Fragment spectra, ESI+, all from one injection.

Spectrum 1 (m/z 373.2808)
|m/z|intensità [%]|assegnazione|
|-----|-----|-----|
|70.065|27|C4H8N+|
|84.045|7|C4H6NO+|
|84.081|36|C5H10N+|
|86.097|100|C5H12N+|
|110.072|8|C5H8N3+|
|116.071|5|C5H10NO2+|
|129.102|46|C6H13N2O+|
|130.051|5|C5H8NO3+|
|130.087|22|C6H12NO2+|
|147.113|32|C6H15N2O2+|
|175.119|7||
|199.180|16|C11H23N2O+|
|260.198|5|C12H26N3O3+|
|373.283|18|precursor|
Result: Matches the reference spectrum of isoleucylisoleucyllysine. Formula C18H36N4O4, ion [M+H]+, structure N(C(=O)C(NC(=O)C(N)C(C)CC)C(C)CC)C(CCCCN)C(=O)O. A positional isomer or stereoisomer could give the same spectrum. Class: Organic Polymers / Polypeptides. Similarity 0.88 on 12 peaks. Retention 81 s.

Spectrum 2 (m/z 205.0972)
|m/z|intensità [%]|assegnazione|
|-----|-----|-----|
|62.038|6||
|88.022|8||
|120.081|18|C8H10N+ (C3H3NO2 lost)|
|120.096|7||
|146.060|74|C9H8NO+ (C2H5NO lost)|
|160.040|11|C9H6NO2+ (C2H7N lost)|
|164.035|9||
|168.919|7||
|186.034|8||
|188.071|100|C11H10NO2+ (NH3 lost)|
Result: Composition C11H13N2O2+; not identified further. Likely class: Indoles and derivatives. Retention 83 s.

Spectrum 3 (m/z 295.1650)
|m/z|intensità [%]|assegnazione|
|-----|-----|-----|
|72.081|4|C4H10N+|
|84.045|5|C4H6NO+|
|84.081|5|C5H10N+|
|86.097|17|C5H12N+|
|91.054|4|C7H7+|
|119.049|3|C8H7O+|
|120.045|3||
|120.081|31|C8H10N+|
|130.087|4|C6H12NO2+|
|136.076|100|C8H10NO+|
|137.079|3||
|147.113|5||
|166.086|10|C9H12NO2+|
|206.119|2||
Result: H-Tyr-Leu-OH, C15H22N2O4, [M+H]+, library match (level 2). SMILES CC(C)CC(NC(=O)C(N)Cc1ccc(O)cc1)C(=O)O Isomers are not excluded. Belongs to Organic acids and derivatives / Carboxylic acids and derivatives. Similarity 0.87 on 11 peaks. Retention 87 s.

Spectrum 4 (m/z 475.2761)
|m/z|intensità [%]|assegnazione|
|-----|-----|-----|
|70.065|9|C4H8N+|
|72.081|11|C4H10N+|
|74.060|20|C3H8NO+|
|84.045|8|C4H6NO+|
|86.097|100|C5H12N+|
|102.055|8|C4H8NO2+|
|110.071|12|C5H8N3+|
|120.081|9|C8H10N+|
|130.050|8|C5H8NO3+|
|148.060|27|C5H10NO4+|
|199.180|27|C11H23N2O+|
|227.176|13|C12H23N2O2+|
|231.098|9|C9H15N2O5+|
|249.109|49|C9H17N2O6+|
Result: Likely formula C21H38N4O8 ([M+H]+, ion C21H39N4O8+). Retention 93 s.
Structure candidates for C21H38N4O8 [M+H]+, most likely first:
CCC(C)C(N)C(=O)NC(CC(C)C)C(=O)NC(C(=O)NC(CCC(=O)O)C(=O)O)C(C)O: 14%
CCC(C)C(N)C(=O)NC(C(=O)NC(C(=O)NC(CCC(=O)O)C(=O)O)C(C)O)C(C)CC (in silico): 8%
CCC(C)C(NC(=O)C(N)CC(C)C)C(=O)NC(C(=O)NC(CCC(=O)O)C(=O)O)C(C)O (in silico): 3%
something else: 75%

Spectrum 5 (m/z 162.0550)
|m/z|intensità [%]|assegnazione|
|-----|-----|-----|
|91.054|2|C7H7+ (C2HNO2 lost)|
|105.070|1||
|106.065|1|C7H8N+ (C2O2 lost)|
|116.050|7|C8H6N+ (CH2O2 lost)|
|119.086|1||
|133.101|2||
|134.060|11|C8H8NO+ (CO lost)|
|139.983|1||
|144.045|10|C9H6NO+ (H2O lost)|
|162.055|100|precursor|
Result: Likely formula C9H7NO2 ([M+H]+, ion C9H8NO2+). Retention 98 s.
Structure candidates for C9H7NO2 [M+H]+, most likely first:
3-hydroxy-1H-quinolin-2-one, O=c1[nH]c2ccccc2cc1O: 12%
2,8-Quinolinediol, O=c1ccc2cccc(O)c2[nH]1: 7%
quinoline-2,6-diol, Oc1ccc2nc(O)ccc2c1: 6%
2,4-Quinolinediol, Oc1cc(O)c2ccccc2n1: 5%
something else: 70%

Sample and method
Sample origin: Mus musculus
MS platform: Q Exactive
Study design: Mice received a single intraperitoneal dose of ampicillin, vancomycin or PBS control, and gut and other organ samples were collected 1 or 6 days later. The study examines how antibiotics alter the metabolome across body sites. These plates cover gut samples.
Extract: methanol-water (1:1)
Method: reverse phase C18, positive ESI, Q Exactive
Material: caecum
Dataset: ABX 3D Mouse Plates 1-16
Keywords: 3DMouse
Repository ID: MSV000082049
